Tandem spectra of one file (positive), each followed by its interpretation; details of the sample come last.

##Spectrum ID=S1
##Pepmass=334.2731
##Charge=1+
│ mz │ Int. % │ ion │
│ 58.0659 │ 17 │ C3H8N+ │
│ 60.0451 │ 2 │ C2H6NO+ │
│ 67.0550 │ 2 │ C5H7+ │
│ 91.0547 │ 44 │ C7H7+ │
│ 124.0761 │ 3 │ C7H10NO+ │
│ 166.0862 │ 12 │ C9H12NO2+ │
│ 242.2115 │ 24 │ C14H28NO2+ │
│ 334.2740 │ 100 │ C21H36NO2+ (precursor) │
Result: C21H36NO2+; most likely C21H36NO2 as [M]+. No structure assigned. Estimated probability 0.93. Retention 230 s.
Chance of each structure for C21H36NO2 [M]+: C[N+](C)(CCCCCCCCCCCC(=O)O)Cc1ccccc1 (in silico): 18% | not listed: 82%

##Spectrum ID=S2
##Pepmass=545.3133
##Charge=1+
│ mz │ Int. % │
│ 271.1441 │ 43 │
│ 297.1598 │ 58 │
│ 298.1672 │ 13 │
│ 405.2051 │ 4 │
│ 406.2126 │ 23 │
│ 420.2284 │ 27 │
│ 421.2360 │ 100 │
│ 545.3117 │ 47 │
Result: No annotation. Retention 212 s.

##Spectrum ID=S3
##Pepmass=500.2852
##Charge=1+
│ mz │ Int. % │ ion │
│ 70.0661 │ 10 │ C4H8N+ │
│ 83.0863 │ 9 │ C6H11+ │
│ 84.0452 │ 8 │ C4H6NO+ │
│ 84.0818 │ 16 │ C5H10N+ │
│ 86.0972 │ 36 │ C5H12N+ │
│ 120.0819 │ 12 │  │
│ 124.0766 │ 16 │  │
│ 126.0917 │ 9 │ C7H12NO+ │
│ 148.1131 │ 12 │  │
│ 166.0871 │ 22 │  │
│ 180.1019 │ 83 │ C10H14NO2+ │
│ 192.1139 │ 22 │  │
│ 194.0816 │ 10 │ C10H12NO3+ │
│ 196.1085 │ 80 │ C9H14N3O2+ │
│ 198.1249 │ 11 │  │
│ 210.1250 │ 100 │  │
│ 303.1707 │ 30 │ C17H23N2O3+ │
│ 304.1750 │ 9 │  │
│ 344.1714 │ 9 │  │
│ 375.1526 │ 11 │ C15H20F3N5O3+• │
│ 375.1997 │ 92 │ C17H26F3N4O2+ │
│ 500.2869 │ 66 │ C24H37F3N5O3+ (precursor) │
Result: Level 4: C24H36F3N5O3 | [M+H]+. Retention 198 s.

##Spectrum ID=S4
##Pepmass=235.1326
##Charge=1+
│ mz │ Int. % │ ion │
│ 57.0343 │ 5 │ C3H5O+ │
│ 67.0550 │ 7 │ C5H7+ │
│ 79.0549 │ 7 │ C6H7+ │
│ 81.0341 │ 26 │ C5H5O+ │
│ 81.0705 │ 13 │ C6H9+ │
│ 91.0549 │ 6 │ C7H7+ │
│ 93.0704 │ 12 │ C7H9+ │
│ 95.0861 │ 10 │ C7H11+ │
│ 105.0706 │ 5 │ C8H9+ │
│ 107.0862 │ 6 │ C8H11+ │
│ 119.0857 │ 6 │ C9H11+ │
│ 121.0652 │ 6 │ C8H9O+ │
│ 121.1014 │ 6 │ C9H13+ │
│ 131.0856 │ 6 │ C10H11+ │
│ 133.1012 │ 7 │ C10H13+ │
│ 137.0599 │ 100 │ C8H9O2+ │
│ 157.1011 │ 4 │ C12H13+ │
│ 217.1226 │ 6 │ C14H17O2+ │
│ 235.1332 │ 7 │ C14H19O3+ (precursor) │
Result: Ion formula C14H19O3+; adduct and structure open. Estimated probability 1.00. Retention 215 s.

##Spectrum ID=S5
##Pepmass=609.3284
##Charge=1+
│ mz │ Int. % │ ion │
│ 55.0551 │ 7 │ C4H7+ │
│ 70.0658 │ 10 │ C4H8N+ │
│ 83.0861 │ 6 │ C6H11+ │
│ 86.0969 │ 12 │ C5H12N+ │
│ 126.0918 │ 8 │ C7H12NO+ │
│ 166.0865 │ 15 │ C9H12NO2+ │
│ 180.1018 │ 19 │ C10H14NO2+ │
│ 271.1438 │ 6 │ C16H19N2O2+ │
│ 287.1397 │ 10 │ C16H19N2O3+ │
│ 299.1390 │ 39 │ C17H19N2O3+ │
│ 331.1649 │ 18 │ C18H23N2O4+ │
│ 343.1649 │ 18 │ C19H23N2O4+ │
│ 344.1731 │ 25 │ C19H24N2O4+• │
│ 359.1601 │ 79 │ C19H23N2O5+ │
│ 360.1673 │ 15 │ C19H24N2O5+• │
│ 394.2131 │ 7 │ C23H28N3O3+ │
│ 466.2339 │ 100 │ C26H32N3O5+ │
│ 467.2399 │ 12 │  │
│ 468.2218 │ 11 │  │
│ 484.2436 │ 9 │ C26H34N3O6+ │
│ 485.2519 │ 20 │ C26H35N3O6+• │
│ 591.3174 │ 36 │ C33H43N4O6+ │
Result: C33H45N4O7+; most likely C33H44N4O7 as [M+H]+. No structure assigned. Likely class: Tetrapyrroles and derivatives. Estimated probability 0.93. Retention 198 s.

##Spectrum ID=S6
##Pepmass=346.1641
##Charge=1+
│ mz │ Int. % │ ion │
│ 60.0452 │ 47 │ C2H6NO+ │
│ 86.0970 │ 10 │ C5H12N+ │
│ 101.0603 │ 11 │ C5H9O2+ │
│ 103.0398 │ 12 │ C4H7O3+ │
│ 120.0812 │ 11 │ C8H10N+ │
│ 124.0764 │ 11 │ C7H10NO+ │
│ 126.0917 │ 11 │ C7H12NO+ │
│ 156.0811 │ 27 │ C11H10N+ │
│ 168.0811 │ 36 │ C12H10N+ │
│ 238.1225 │ 52 │ C16H16NO+ │
│ 244.1337 │ 17 │ C15H18NO2+ │
│ 250.1228 │ 32 │ C17H16NO+ │
│ 256.1333 │ 100 │ C16H18NO2+ │
│ 268.1333 │ 93 │ C17H18NO2+ │
│ 282.1505 │ 20 │ C18H20NO2+ │
│ 286.1154 │ 11 │  │
│ 286.1422 │ 50 │  │
│ 287.1664 │ 31 │  │
│ 292.1319 │ 49 │ C16H20O5+• │
│ 310.1434 │ 33 │ C19H20NO3+ │
│ 328.1180 │ 37 │  │
│ 328.1556 │ 19 │ C19H22NO4+ │
Result: Ion formula probably C19H24NO5+. Estimated probability 0.78. Retention 202 s.

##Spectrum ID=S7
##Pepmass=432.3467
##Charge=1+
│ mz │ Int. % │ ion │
│ 70.0658 │ 2 │ C4H8N+ │
│ 95.0860 │ 2 │ C7H11+ │
│ 100.0220 │ 4 │  │
│ 124.0759 │ 2 │ C7H10NO+ │
│ 126.0917 │ 2 │ C7H12NO+ │
│ 140.1071 │ 5 │ C8H14NO+ │
│ 146.0272 │ 20 │  │
│ 161.1329 │ 2 │ C12H17+ │
│ 162.1127 │ 11 │ C7H16NO3+ │
│ 162.1279 │ 13 │ C11H16N+ │
│ 163.1126 │ 2 │ C11H15O+ │
│ 166.0868 │ 2 │ C9H12NO2+ │
│ 180.1020 │ 8 │ C10H14NO2+ │
│ 228.1052 │ 2 │  │
│ 255.2117 │ 1 │ C19H27+ │
│ 273.2209 │ 3 │ C19H29O+ │
│ 293.2108 │ 2 │ C18H29O3+ │
│ 300.1279 │ 2 │  │
│ 396.3271 │ 5 │ C27H42NO+ │
│ 414.2326 │ 3 │  │
│ 414.3375 │ 26 │ C27H44NO2+ │
│ 432.3473 │ 100 │ C27H46NO3+ (precursor) │
Result: C27H46NO3+; most likely C27H45NO3 as [M+H]+. No structure assigned. Estimated probability 0.92. Retention 226 s.
Chance of each structure for C27H45NO3 [M+H]+: CC1CNC2C(C)C3C(CC4C5CCC6CC(O)CCC6(C)C5CCC43C)OC2(O)C1: 6% | Peimine, CC1CCC2N(C1)CC1C3CC4C(CC(O)C5CC(O)CCC54C)C3CCC1C2(C)O: 6% | not listed: 88%

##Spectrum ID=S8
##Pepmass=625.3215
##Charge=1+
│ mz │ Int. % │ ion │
│ 86.0970 │ 22 │ C5H12N+ │
│ 120.0812 │ 27 │ C8H10N+ │
│ 124.0761 │ 38 │ C7H10NO+ │
│ 126.0916 │ 18 │ C7H12NO+ │
│ 138.0915 │ 25 │ C8H12NO+ │
│ 148.0755 │ 17 │ C9H10NO+ │
│ 162.1125 │ 79 │ C7H16NO3+ │
│ 164.0707 │ 56 │ C9H10NO2+ │
│ 166.0862 │ 54 │ C9H12NO2+ │
│ 180.1021 │ 100 │ C10H14NO2+ │
│ 182.0816 │ 35 │ C9H12NO3+ │
│ 301.1544 │ 59 │ C17H21N2O3+ │
│ 303.1708 │ 47 │ C17H23N2O3+ │
│ 307.1659 │ 25 │ C16H23N2O4+ │
│ 335.1601 │ 30 │ C17H23N2O5+ │
│ 343.1651 │ 21 │ C19H23N2O4+ │
│ 344.1730 │ 28 │ C19H24N2O4+• │
│ 377.1714 │ 76 │ C19H25N2O6+ │
│ 468.2521 │ 32 │  │
│ 470.2284 │ 29 │ C25H32N3O6+ │
│ 482.2296 │ 26 │ C26H32N3O6+ │
│ 500.2375 │ 79 │  │
Result: C33H45N4O8+; most likely C33H44N4O8 as [M+H]+. No structure assigned. Estimated probability 0.93. Retention 213 s.

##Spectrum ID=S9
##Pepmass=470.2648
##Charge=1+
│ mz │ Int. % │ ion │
│ 55.0550 │ 6 │ C4H7+ │
│ 83.0861 │ 12 │ C6H11+ │
│ 126.0914 │ 11 │ C7H12NO+ │
│ 166.0862 │ 15 │ C9H12NO2+ │
│ 180.1018 │ 8 │ C10H14NO2+ │
│ 285.1595 │ 5 │ C17H21N2O2+ │
│ 344.1725 │ 4 │  │
│ 345.1807 │ 100 │ C19H25N2O4+ │
│ 470.2649 │ 84 │ C26H36N3O5+ (precursor) │
Result: Ion formula C26H36N3O5+; adduct and structure open. Possibly formed in the source. Estimated probability 0.91. Retention 194 s.

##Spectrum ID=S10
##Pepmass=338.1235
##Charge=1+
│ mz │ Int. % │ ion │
│ 55.0551 │ 2 │ C4H7+ │
│ 83.0863 │ 3 │ C6H11+ │
│ 101.0239 │ 3 │ C4H5O3+ │
│ 124.0760 │ 4 │ C7H10NO+ │
│ 126.0918 │ 4 │ C7H12NO+ │
│ 164.1070 │ 2 │ C10H14NO+ │
│ 180.1023 │ 4 │ C10H14NO2+ │
│ 192.1016 │ 8 │ C11H14NO2+ │
│ 194.0809 │ 3 │ C10H12NO3+ │
│ 209.1045 │ 10 │ C11H15NO3+• │
│ 210.1121 │ 5 │ C11H16NO3+ │
│ 218.0817 │ 2 │ C12H12NO3+ │
│ 218.1177 │ 4 │ C13H16NO2+ │
│ 236.0920 │ 3 │ C12H14NO4+ │
│ 246.1125 │ 24 │ C14H16NO3+ │
│ 264.1229 │ 2 │ C14H18NO4+ │
│ 274.1075 │ 14 │ C15H16NO4+ │
│ 292.1181 │ 36 │ C15H18NO5+ │
│ 302.1022 │ 2 │ C16H16NO5+ │
│ 310.1272 │ 2 │  │
│ 320.1134 │ 15 │ C16H18NO6+ │
│ 338.1235 │ 100 │ C16H20NO7+ (precursor) │
Result: C16H20NO7+; most likely C16H19NO7 as [M+H]+. No structure assigned. Estimated probability 0.91. Retention 209 s.

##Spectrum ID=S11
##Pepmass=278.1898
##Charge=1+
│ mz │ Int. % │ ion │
│ 58.0659 │ 4 │ C3H8N+ dimethyliminium │
│ 84.0813 │ 10 │ C5H10N+ │
│ 91.0547 │ 35 │ C7H7+ benzyl/tropylium │
│ 105.0702 │ 29 │ C8H9+ │
│ 117.0701 │ 27 │ C9H9+ │
│ 129.0700 │ 3 │ C10H9+ │
│ 155.0855 │ 9 │ C12H11+ │
│ 178.0775 │ 3 │  │
│ 179.0856 │ 3 │ C14H11+ │
│ 191.0855 │ 14 │ C15H11+ │
│ 204.0936 │ 2 │  │
│ 205.1012 │ 6 │ C16H13+ from *C=C1c2ccccc2CCc2ccccc21 │
│ 218.1090 │ 7 │ C17H14+• │
│ 233.1324 │ 43 │ C18H17+ │
│ 278.1902 │ 100 │ C20H24N+ (precursor) │
Result: [M+H]+ of Amitriptyline (C20H23N); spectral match. CN(C)CCC=C1c2ccccc2CCc2ccccc21. Retention 228 s.

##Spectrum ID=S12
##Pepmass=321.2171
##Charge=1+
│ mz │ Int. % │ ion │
│ 83.0862 │ 5 │ C6H11+ │
│ 126.0915 │ 7 │ C7H12NO+ │
│ 136.1121 │ 35 │ C9H14N+ │
│ 178.1226 │ 9 │ C11H16NO+ │
│ 196.1333 │ 100 │ C11H18NO2+ │
│ 261.1961 │ 16 │ C16H25N2O+ │
│ 321.2172 │ 9 │ C18H29N2O3+ (precursor) │
Result: Ion formula probably C18H29N2O3+. Estimated probability 0.81. Retention 227 s.

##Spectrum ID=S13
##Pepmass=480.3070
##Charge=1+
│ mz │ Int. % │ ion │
│ 86.0970 │ 11 │ C5H12N+ │
│ 104.1074 │ 100 │ C5H14NO+ │
│ 125.0002 │ 5 │ C2H6O4P+ │
│ 184.0733 │ 37 │ C5H15NO4P+ │
Result: lysophosphatidylcholine; LPC 15:1; C23H46NO7P; [M+H]+. Retention 228 s.

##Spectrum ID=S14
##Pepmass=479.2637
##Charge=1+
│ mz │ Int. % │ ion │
│ 69.0706 │ 16 │ C5H9+ │
│ 71.0498 │ 33 │ C4H7O+ │
│ 99.0445 │ 100 │ C5H7O2+ │
│ 133.1010 │ 15 │ C10H13+ │
│ 147.1167 │ 20 │ C11H15+ │
│ 159.1166 │ 17 │ C12H15+ │
│ 183.1173 │ 19 │ C14H15+ │
│ 187.1120 │ 14 │ C13H15O+ │
│ 187.1475 │ 17 │  │
│ 197.1326 │ 14 │ C15H17+ │
│ 205.1231 │ 16 │ C13H17O2+ │
│ 207.1383 │ 19 │ C13H19O2+ │
│ 229.1591 │ 26 │ C16H21O+ │
│ 247.1693 │ 89 │ C16H23O2+ │
│ 365.2151 │ 16 │  │
│ 379.2277 │ 19 │ C25H31O3+ │
│ 389.2109 │ 15 │ C26H29O3+ │
│ 407.2212 │ 56 │ C26H31O4+ │
│ 425.2323 │ 41 │ C26H33O5+ │
│ 443.2433 │ 17 │ C26H35O6+ │
│ 461.2534 │ 31 │ C26H37O7+ │
│ 479.2614 │ 37 │ C26H39O8+ (precursor) │
Result: C26H39O8+; most likely C26H38O8 as [M+H]+. No structure assigned. Estimated probability 0.82. Retention 211 s.

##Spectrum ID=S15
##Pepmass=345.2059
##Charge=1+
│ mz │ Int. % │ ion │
│ 95.0861 │ 8 │ C7H11+ │
│ 107.0861 │ 6 │ C8H11+ │
│ 109.1020 │ 7 │ C8H13+ │
│ 124.0764 │ 8 │  │
│ 149.1331 │ 6 │ C11H17+ │
│ 175.1125 │ 6 │ C12H15O+ │
│ 180.1030 │ 7 │  │
│ 189.0922 │ 7 │ C12H13O2+ │
│ 220.1347 │ 8 │  │
│ 238.0387 │ 10 │  │
│ 238.0754 │ 18 │  │
│ 251.1789 │ 16 │ C19H23+ │
│ 252.1882 │ 11 │ C19H24+• │
│ 253.1970 │ 8 │  │
│ 256.0873 │ 8 │  │
│ 263.1798 │ 6 │ C20H23+ │
│ 269.1899 │ 22 │ C19H25O+ │
│ 270.1978 │ 29 │ C19H26O+• │
│ 299.2011 │ 14 │ C20H27O2+ │
│ 309.1870 │ 8 │  │
│ 327.1969 │ 18 │ C21H27O3+ │
│ 345.2081 │ 100 │ C21H29O4+ (precursor) │
Result: Ion formula C21H29O4+; adduct and structure open. Estimated probability 0.99. Retention 216 s.
Chance of each structure for C21H32O6 [M+H-2H2O]+: CC12CCC(O)CC1CCC1C2C(=O)CC2(C)C1CCC2(O)C(O)C(=O)O: 10% | not listed: 90%

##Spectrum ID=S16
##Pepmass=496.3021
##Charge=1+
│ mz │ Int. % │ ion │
│ 86.0970 │ 14 │ C5H12N+ │
│ 104.1074 │ 23 │ C5H14NO+ │
│ 124.9999 │ 4 │ C2H6O4P+ │
│ 184.0735 │ 100 │ C5H15NO4P+ │
│ 398.3420 │ 25 │  │
│ 478.2939 │ 6 │ C23H45NO7P+ │
Result: [M+H]+ of PC 15:0, C23H46NO8P. Estimated probability 0.92. Retention 200 s.

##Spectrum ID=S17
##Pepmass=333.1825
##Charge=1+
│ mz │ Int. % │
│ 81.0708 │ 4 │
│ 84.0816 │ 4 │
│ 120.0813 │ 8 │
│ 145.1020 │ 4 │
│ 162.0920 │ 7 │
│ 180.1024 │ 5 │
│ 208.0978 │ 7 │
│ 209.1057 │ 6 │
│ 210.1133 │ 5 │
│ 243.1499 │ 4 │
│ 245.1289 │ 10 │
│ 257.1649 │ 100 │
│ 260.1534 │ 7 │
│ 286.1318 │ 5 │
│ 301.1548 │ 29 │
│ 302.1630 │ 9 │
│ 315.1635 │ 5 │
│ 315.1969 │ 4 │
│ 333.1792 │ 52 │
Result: Not annotated. Retention 209 s.

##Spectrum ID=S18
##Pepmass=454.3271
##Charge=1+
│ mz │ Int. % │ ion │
│ 83.0611 │ 4 │ C4H7N2+ │
│ 95.0609 │ 5 │ C5H7N2+ │
│ 110.0716 │ 54 │ C5H8N3+ │
│ 112.0875 │ 6 │ C5H10N3+ │
│ 124.0762 │ 4 │ C7H10NO+ │
│ 126.0916 │ 2 │ C7H12NO+ │
│ 156.0768 │ 25 │ C6H10N3O2+ │
│ 166.0865 │ 2 │ C9H12NO2+ │
│ 180.1028 │ 3 │ C10H14NO2+ │
│ 315.1699 │ 2 │  │
│ 330.1565 │ 2 │  │
│ 408.3217 │ 17 │ C23H42N3O3+ │
│ 454.3279 │ 100 │ C24H44N3O5+ (precursor) │
Result: C24H44N3O5+; most likely C24H43N3O5 as [M+H]+. No structure assigned. Estimated probability 0.70. Retention 222 s.

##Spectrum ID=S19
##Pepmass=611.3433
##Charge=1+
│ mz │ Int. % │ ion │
│ 83.0861 │ 6 │ C6H11+ │
│ 126.0915 │ 6 │ C7H12NO+ │
│ 180.1019 │ 14 │ C10H14NO2+ │
│ 194.0809 │ 6 │ C10H12NO3+ │
│ 245.1283 │ 8 │ C14H17N2O2+ │
│ 285.1594 │ 7 │ C17H21N2O2+ │
│ 289.1548 │ 5 │ C16H21N2O3+ │
│ 301.1546 │ 29 │ C17H21N2O3+ │
│ 329.1495 │ 9 │ C18H21N2O4+ │
│ 343.1653 │ 33 │ C19H23N2O4+ │
│ 344.1731 │ 96 │ C19H24N2O4+• │
│ 468.2494 │ 100 │ C26H34N3O5+ │
│ 593.3333 │ 33 │ C33H45N4O6+ │
│ 611.3418 │ 4 │ C33H47N4O7+ (precursor) │
Result: C33H47N4O7+; most likely C33H46N4O7 as [M+H]+. No structure assigned. Estimated probability 0.96. Retention 195 s.

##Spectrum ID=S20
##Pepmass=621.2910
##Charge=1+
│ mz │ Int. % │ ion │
│ 122.0602 │ 10 │ C7H8NO+ │
│ 140.0706 │ 52 │ C7H10NO2+ │
│ 146.0601 │ 11 │ C9H8NO+ │
│ 148.0757 │ 46 │ C9H10NO+ │
│ 164.0706 │ 54 │ C9H10NO2+ │
│ 166.0863 │ 37 │ C9H12NO2+ │
│ 273.1597 │ 9 │ C16H21N2O2+ │
│ 279.1122 │ 13 │  │
│ 287.1388 │ 46 │ C16H19N2O3+ │
│ 297.1234 │ 40 │ C17H17N2O3+ │
│ 298.1308 │ 10 │ C17H18N2O3+• │
│ 309.1237 │ 13 │ C18H17N2O3+ │
│ 311.1390 │ 100 │ C18H19N2O3+ │
│ 312.1467 │ 25 │ C18H20N2O3+• │
│ 313.1542 │ 76 │ C18H21N2O3+ │
│ 337.1182 │ 40 │ C19H17N2O4+ │
│ 338.1262 │ 17 │ C19H18N2O4+• │
│ 339.1339 │ 56 │ C19H19N2O4+ │
│ 452.2180 │ 75 │ C25H30N3O5+ │
│ 462.2023 │ 42 │ C26H28N3O5+ │
│ 478.1984 │ 13 │ C26H28N3O6+ │
│ 603.2818 │ 9 │ C33H39N4O7+ │
Result: C33H41N4O8+; most likely C33H40N4O8 as [M+H]+. No structure assigned. Likely class: Tetrapyrroles and derivatives. Estimated probability 0.97. Retention 195 s.

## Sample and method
Species: Homo sapiens
Acquired on: Q Exactive
Sample: time: visit T2; extract: methanol-water (1:1); treatment: anti-inflammatory diet; method: C18 reverse phase, ESI positive, Q Exactive; material: feces; clinical group: rheumatoid arthritis
Title: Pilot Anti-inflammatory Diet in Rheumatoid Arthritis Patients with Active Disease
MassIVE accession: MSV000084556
